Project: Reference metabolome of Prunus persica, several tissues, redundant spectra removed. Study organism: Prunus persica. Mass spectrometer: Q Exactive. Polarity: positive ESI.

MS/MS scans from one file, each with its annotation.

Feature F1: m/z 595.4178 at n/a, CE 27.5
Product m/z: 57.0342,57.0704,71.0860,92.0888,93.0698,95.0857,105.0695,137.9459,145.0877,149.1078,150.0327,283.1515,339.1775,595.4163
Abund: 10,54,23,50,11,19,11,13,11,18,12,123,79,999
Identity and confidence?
Fragment formulas: 339.1775 C16H28NaO6+, 283.1515 C13H24NaO5+, 57.0704 C4H9+. Ion C32H60NaO8+, likely [M+Na]+ of C32H60O8; structure open. Class: Glycerolipids. (p = 0.93)

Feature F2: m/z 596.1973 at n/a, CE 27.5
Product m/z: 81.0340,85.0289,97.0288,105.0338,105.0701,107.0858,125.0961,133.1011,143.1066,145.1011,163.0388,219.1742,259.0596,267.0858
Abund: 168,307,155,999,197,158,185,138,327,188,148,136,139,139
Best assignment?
Peaks explained: 143.1066 C8H15O2+, 105.0338 C7H5O+, 85.0289 C4H5O2+. Ion C27H34NO14+, likely [M+NH4]+ of C27H30O14; structure open. (p = 0.98)

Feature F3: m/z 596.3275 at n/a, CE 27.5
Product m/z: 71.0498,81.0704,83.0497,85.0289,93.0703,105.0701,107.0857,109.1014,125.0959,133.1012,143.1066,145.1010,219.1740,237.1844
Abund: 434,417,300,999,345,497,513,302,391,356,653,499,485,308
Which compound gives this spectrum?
Ion C27H50NO13+, likely [M+NH4]+ of C27H46O13; structure open. (p = 0.95)

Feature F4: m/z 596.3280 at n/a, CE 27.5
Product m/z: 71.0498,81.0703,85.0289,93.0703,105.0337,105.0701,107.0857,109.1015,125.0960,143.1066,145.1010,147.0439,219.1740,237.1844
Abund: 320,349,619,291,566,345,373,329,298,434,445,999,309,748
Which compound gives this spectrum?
Fragment formulas: 237.1844 C15H25O2+, 147.0439 C9H7O2+, 85.0289 C4H5O2+. Ion C27H50NO13+, likely [M+NH4]+ of C27H46O13; structure open. (p = 0.91)

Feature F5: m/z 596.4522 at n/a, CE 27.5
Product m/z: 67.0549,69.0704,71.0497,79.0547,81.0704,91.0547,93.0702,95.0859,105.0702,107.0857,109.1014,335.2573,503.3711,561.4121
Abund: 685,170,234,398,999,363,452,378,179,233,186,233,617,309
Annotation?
Ion C34H62NO7+, likely [M+NH4]+ of C34H58O7; structure open. (p = 0.90)
